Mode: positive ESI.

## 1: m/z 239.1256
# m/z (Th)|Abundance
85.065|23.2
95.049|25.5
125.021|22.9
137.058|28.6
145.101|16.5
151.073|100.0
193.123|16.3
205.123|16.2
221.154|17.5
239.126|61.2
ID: C11H20NaO4+; most likely C11H20O4 as [M+Na]+. No structure assigned. Retention 2.7 min.
Peaks: 85.065 C5H9O+; 95.049 C6H7O+; 125.021 C4H6NaO3+; 137.058 C6H10NaO2+; 145.101 C11H13+ (H7NaO4 lost); 151.073 C7H12NaO2+ (C4H8O2 lost); 239.126 precursor

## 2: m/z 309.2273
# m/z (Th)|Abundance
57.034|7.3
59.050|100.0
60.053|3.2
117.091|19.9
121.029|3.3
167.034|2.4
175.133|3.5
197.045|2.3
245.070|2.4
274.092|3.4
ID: Ion formula C15H33O6+; adduct and structure open. Retention 2.8 min.
Peaks: 57.034 C3H5O+; 59.050 C3H7O+; 117.091 C6H13O2+

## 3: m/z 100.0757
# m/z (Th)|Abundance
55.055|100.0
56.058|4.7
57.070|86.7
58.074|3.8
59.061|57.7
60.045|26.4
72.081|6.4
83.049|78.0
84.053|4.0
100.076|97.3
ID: Ion formula C5H10NO+; adduct and structure open. Retention 2.8 min.
Peaks: 55.055 C4H7+ (CH3NO lost); 57.070 C4H9+ (HNCO lost); 60.045 C2H6NO+ (C3H4 lost); 72.081 C4H10N+ (CO lost); 83.049 C5H7O+ (NH3 lost); 100.076 precursor

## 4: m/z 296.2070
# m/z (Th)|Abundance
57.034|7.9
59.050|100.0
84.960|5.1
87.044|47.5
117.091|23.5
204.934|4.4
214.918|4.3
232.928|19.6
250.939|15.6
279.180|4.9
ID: C13H30NO6+; most likely C13H26O6 as [M+NH4]+. No structure assigned. Retention 3.0 min.
Peaks: 57.034 C3H5O+; 59.050 C3H7O+; 87.044 C4H7O2+; 117.091 C6H13O2+; 279.180 C13H27O6+ (NH3 lost)
Possible structures for C13H26O6 [M+NH4]+ (probability): CC(COC(C)COC(C)COC(C)CO)OC=O (in silico): 0.09; CC(O)COC(C)COC(C)COC(C)COC=O (in silico): 0.06; other: 0.85

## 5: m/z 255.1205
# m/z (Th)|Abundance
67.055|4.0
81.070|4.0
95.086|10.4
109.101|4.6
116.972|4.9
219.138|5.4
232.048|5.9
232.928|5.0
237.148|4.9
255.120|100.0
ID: Ion formula C11H20NaO5+; adduct and structure open. This ion alone may not settle the call. Retention 3.1 min.
Peaks: 67.055 C5H7+; 81.070 C6H9+; 95.086 C7H11+; 109.101 C8H13+; 255.120 precursor

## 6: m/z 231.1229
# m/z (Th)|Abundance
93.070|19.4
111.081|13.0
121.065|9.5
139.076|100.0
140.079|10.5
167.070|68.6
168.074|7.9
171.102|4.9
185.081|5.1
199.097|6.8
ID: C11H19O5+; most likely C11H18O5 as [M+H]+. No structure assigned. Retention 3.1 min.
Peaks: 93.070 C7H9+; 111.081 C7H11O+; 121.065 C8H9O+; 139.076 C8H11O2+ (C3H8O3 lost); 167.070 C9H11O3+ (C2H8O2 lost); 171.102 C9H15O3+ (C2H4O2 lost); 185.081 C9H13O4+ (C2H6O lost); 199.097 C10H15O4+ (CH4O lost)
Possible structures for C11H18O5 [M+H]+ (probability): dimethyl 4-oxononanedioate, COC(=O)CCCCC(=O)CCC(=O)OC: 0.18; other: 0.82

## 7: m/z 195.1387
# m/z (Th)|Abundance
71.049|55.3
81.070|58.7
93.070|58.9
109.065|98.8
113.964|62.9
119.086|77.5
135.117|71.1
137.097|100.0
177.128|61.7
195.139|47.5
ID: Ion formula C12H19O2+; adduct and structure open. Retention 3.2 min.
Peaks: 71.049 C4H7O+; 81.070 C6H9+; 93.070 C7H9+; 109.065 C7H9O+ (C5H10O lost); 119.086 C9H11+ (C3H8O2 lost); 135.117 C10H15+ (C2H4O2 lost); 137.097 C9H13O+ (C3H6O lost); 177.128 C12H17O+ (H2O lost); 195.139 precursor

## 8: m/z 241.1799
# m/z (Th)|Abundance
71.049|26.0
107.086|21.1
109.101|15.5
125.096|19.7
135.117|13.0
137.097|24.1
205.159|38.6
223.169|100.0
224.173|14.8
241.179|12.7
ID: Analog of FA 18:2;O; mass difference -56.0626, -C4H8. Formula C14H24O3, [M+H]+. The link is tentative. Retention 3.2 min.
Peaks: 71.049 C4H7O+; 107.086 C8H11+; 109.101 C8H13+; 125.096 C8H13O+; 135.117 C10H15+; 205.159 C14H21O+ (2 H2O lost); 223.169 C14H23O2+ (H2O lost); 241.179 precursor

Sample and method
Source: Mus musculus
Acquired on: Q Exactive
Run details: material: blood plasma; time: 10 weeks
Dataset: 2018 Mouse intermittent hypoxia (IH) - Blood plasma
